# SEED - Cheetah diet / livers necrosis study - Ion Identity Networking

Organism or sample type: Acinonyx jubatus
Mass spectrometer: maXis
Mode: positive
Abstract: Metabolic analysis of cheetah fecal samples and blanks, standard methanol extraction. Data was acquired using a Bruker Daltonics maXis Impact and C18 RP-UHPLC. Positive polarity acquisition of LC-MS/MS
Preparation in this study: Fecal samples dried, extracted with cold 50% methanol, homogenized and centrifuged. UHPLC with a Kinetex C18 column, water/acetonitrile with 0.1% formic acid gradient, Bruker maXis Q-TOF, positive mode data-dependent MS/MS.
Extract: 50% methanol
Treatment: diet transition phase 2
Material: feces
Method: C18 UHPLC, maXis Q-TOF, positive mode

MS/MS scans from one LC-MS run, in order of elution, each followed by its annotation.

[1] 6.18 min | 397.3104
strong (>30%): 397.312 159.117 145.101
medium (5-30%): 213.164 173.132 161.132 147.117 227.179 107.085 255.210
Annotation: Composition C27H41O2+; not identified further. Likely class: Steroids and steroid derivatives. (p = 0.99).
Peak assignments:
m/z 107.085 C8H11+
m/z 145.101 C11H13+
m/z 147.117 C11H15+
m/z 159.117 C12H15+
m/z 161.132 C12H17+
m/z 173.132 C13H17+
m/z 213.164 C16H21+ (C11H20O2 lost)
m/z 227.179 C17H23+ (C10H18O2 lost)
m/z 255.210 C19H27+ (C8H14O2 lost)
m/z 397.312 precursor

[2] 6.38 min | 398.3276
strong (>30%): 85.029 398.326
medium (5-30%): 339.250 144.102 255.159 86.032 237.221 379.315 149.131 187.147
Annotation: Likely formula C23H44NO4 ([M]+, ion C23H44NO4+). Likely class: Fatty Acyls. (p = 0.95).
Peak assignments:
m/z 85.029 C4H5O2+
m/z 144.102 C7H14NO2+
m/z 187.147 C14H19+
m/z 237.221 C16H29O+ (C7H15NO3 lost)
m/z 255.159 C14H23O4+ (C9H21N lost)
m/z 398.326 precursor

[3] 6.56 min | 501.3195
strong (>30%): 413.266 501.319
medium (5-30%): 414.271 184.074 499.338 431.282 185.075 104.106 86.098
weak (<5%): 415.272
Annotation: Likely formula C28H46O6 ([M+Na]+, ion C28H46NaO6+). Likely class: Steroids and steroid derivatives. (p = 0.96).
Peak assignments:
m/z 184.074 C9H12O4+•
m/z 413.266 C24H38NaO4+ (C4H8O2 lost)
m/z 501.319 precursor
Possible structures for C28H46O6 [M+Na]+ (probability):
CCCC(=O)OC1CCC2(C)C(C1)CC(O)C1C2CC(O)C2(C)C(C(C)CCC(=O)O)CCC12 (in silico), p=0.07
CC(CCC(=O)OCC=CCO)C1CCC2C3C(O)CC4CC(O)CCC4(C)C3CC(O)C12C, p=0.06
none of these, p=0.87

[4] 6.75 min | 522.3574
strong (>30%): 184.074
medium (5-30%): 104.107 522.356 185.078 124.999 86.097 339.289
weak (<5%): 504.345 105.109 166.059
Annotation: Level 3: LPC 18:1 | C26H52NO7P | [M+H]+.
Peak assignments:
m/z 86.097 C5H12N+
m/z 104.107 C5H14NO+
m/z 124.999 C2H6O4P+
m/z 184.074 C5H15NO4P+
m/z 339.289 C21H39O3+ (C5H14NO4P lost)
m/z 504.345 C26H51NO6P+ (H2O lost)
m/z 522.356 precursor

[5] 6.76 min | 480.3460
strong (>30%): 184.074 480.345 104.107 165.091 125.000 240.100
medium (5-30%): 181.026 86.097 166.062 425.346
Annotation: Likely formula C24H50NO6P ([M+H]+, ion C24H51NO6P+). Likely class: Glycerophospholipids. (p = 0.96).
Peak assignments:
m/z 86.097 C5H12N+
m/z 104.107 C5H14NO+
m/z 125.000 C2H6O4P+
m/z 165.091 C10H13O2+
m/z 166.062 C5H13NO3P+
m/z 181.026 C5H10O5P+
m/z 184.074 C5H15NO4P+
m/z 240.100 C8H19NO5P+
m/z 480.345 precursor

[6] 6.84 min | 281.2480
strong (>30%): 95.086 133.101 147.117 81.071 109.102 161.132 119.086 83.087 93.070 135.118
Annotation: Composition C18H33O2+; not identified further. Likely class: Fatty Acyls. (p = 1.00).
Peak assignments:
m/z 81.071 C6H9+
m/z 83.087 C6H11+ (C12H22O2 lost)
m/z 93.070 C7H9+ (C11H24O2 lost)
m/z 95.086 C7H11+ (C11H22O2 lost)
m/z 109.102 C8H13+ (C10H20O2 lost)
m/z 119.086 C9H11+ (C9H22O2 lost)
m/z 133.101 C10H13+ (C8H20O2 lost)
m/z 135.118 C10H15+ (C8H18O2 lost)
m/z 147.117 C11H15+ (C7H18O2 lost)

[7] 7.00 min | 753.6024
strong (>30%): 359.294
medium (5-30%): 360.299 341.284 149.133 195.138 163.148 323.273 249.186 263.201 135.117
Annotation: Composition C48H81O6+; not identified further. Likely class: Steroids and steroid derivatives. (p = 1.00).
Peak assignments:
m/z 135.117 C10H15+
m/z 149.133 C11H17+
m/z 163.148 C12H19+
m/z 195.138 C12H19O2+
m/z 249.186 C16H25O2+
m/z 263.201 C17H27O2+
m/z 323.273 C24H35+
m/z 341.284 C24H37O+
m/z 359.294 C24H39O2+

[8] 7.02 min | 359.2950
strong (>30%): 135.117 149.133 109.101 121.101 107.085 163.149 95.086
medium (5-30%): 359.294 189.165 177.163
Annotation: Composition C24H39O2+; not identified further. Likely class: Steroids and steroid derivatives. (p = 1.00).
Peak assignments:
m/z 95.086 C7H11+
m/z 107.085 C8H11+
m/z 109.101 C8H13+
m/z 121.101 C9H13+
m/z 135.117 C10H15+
m/z 149.133 C11H17+
m/z 163.149 C12H19+ (C12H20O2 lost)
m/z 177.163 C13H21+ (C11H18O2 lost)
m/z 359.294 precursor

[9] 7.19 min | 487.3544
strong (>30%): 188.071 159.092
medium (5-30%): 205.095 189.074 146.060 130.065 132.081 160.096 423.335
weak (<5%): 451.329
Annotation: Likely formula C29H46N2O4 ([M+H]+, ion C29H47N2O4+). Likely class: Carboxylic acids and derivatives. (p = 0.99).
Peak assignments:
m/z 130.065 C9H8N+
m/z 132.081 C9H10N+
m/z 146.060 C9H8NO+
m/z 159.092 C10H11N2+
m/z 188.071 C11H10NO2+
Possible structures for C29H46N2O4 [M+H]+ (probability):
CCCCCCC(O)CCCCCCCCCCC(=O)NC(Cc1c[nH]c2ccccc12)C(=O)O (in silico), p=0.09
CCCCCCCCCC(O)CCCCCCCC(=O)NC(Cc1c[nH]c2ccccc12)C(=O)O (in silico), p=0.06
CCCCCCCC(O)CCCCCCCCCC(=O)NC(Cc1c[nH]c2ccccc12)C(=O)O (in silico), p=0.05
none of these, p=0.80

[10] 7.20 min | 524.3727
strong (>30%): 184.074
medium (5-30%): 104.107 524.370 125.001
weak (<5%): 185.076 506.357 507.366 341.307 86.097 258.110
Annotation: Fragments are those of a lysophosphatidylcholine. Mass fits LPC 18:0, C26H54NO7P, as [M+H]+.
Peak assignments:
m/z 104.107 C5H14NO+
m/z 184.074 C5H15NO4P+
m/z 524.370 precursor

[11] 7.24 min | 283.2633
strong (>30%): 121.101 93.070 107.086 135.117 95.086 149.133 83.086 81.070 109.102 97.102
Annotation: Composition C18H35O2+; not identified further. (p = 1.00).
Peak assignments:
m/z 81.070 C6H9+
m/z 83.086 C6H11+
m/z 93.070 C7H9+ (C11H26O2 lost)
m/z 95.086 C7H11+ (C11H24O2 lost)
m/z 97.102 C7H13+ (C11H22O2 lost)
m/z 107.086 C8H11+ (C10H24O2 lost)
m/z 109.102 C8H13+ (C10H22O2 lost)
m/z 121.101 C9H13+ (C9H22O2 lost)
m/z 135.117 C10H15+ (C8H20O2 lost)
m/z 149.133 C11H17+ (C7H18O2 lost)

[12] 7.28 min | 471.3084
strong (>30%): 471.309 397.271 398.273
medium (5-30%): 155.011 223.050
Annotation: Composition C27H44NaO5+; not identified further. (p = 0.93).
Peak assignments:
m/z 397.271 C24H38NaO3+ (C3H6O2 lost)
m/z 471.309 precursor

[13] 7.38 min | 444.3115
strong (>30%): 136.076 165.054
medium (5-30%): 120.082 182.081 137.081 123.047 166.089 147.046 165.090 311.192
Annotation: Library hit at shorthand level: FA 18:2 amide of tyrosine | C27H41NO4 | [M+H]+.
Peak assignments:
m/z 136.076 C8H10NO+
m/z 165.054 C9H9O3+
m/z 182.081 C9H12NO3+

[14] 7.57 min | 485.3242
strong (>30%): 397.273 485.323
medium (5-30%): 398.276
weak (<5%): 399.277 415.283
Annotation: Likely formula C28H46O5 ([M+Na]+, ion C28H46NaO5+). (p = 0.97).
Possible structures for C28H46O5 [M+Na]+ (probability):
CCCC(=O)OC1CCC2(C)C(C1)CC(O)C1C2CCC2(C)C(C(C)CCC(=O)O)CCC12 (in silico), p=0.06
CC(CCC(=O)OCC=CCO)C1CCC2C3CCC4CC(O)CCC4(C)C3CC(O)C12C, p=0.04
CCCC(=O)OC1CCC2(C)C(CCC3C2CC(O)C2(C)C(C(C)CCC(=O)O)CCC32)C1 (in silico), p=0.04
none of these, p=0.86

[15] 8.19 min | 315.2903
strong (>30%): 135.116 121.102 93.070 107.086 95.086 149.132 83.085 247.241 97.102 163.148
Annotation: Likely formula C19H38O3 ([M+H]+, ion C19H39O3+). Likely class: Fatty Acyls. (p = 0.98).
Peak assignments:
m/z 83.085 C6H11+
m/z 93.070 C7H9+
m/z 95.086 C7H11+
m/z 97.102 C7H13+
m/z 107.086 C8H11+
m/z 121.102 C9H13+ (C10H26O3 lost)
m/z 135.116 C10H15+ (C9H24O3 lost)
m/z 149.132 C11H17+ (C8H22O3 lost)
m/z 163.148 C12H19+ (C7H20O3 lost)
m/z 247.241 C18H31+ (CH8O3 lost)
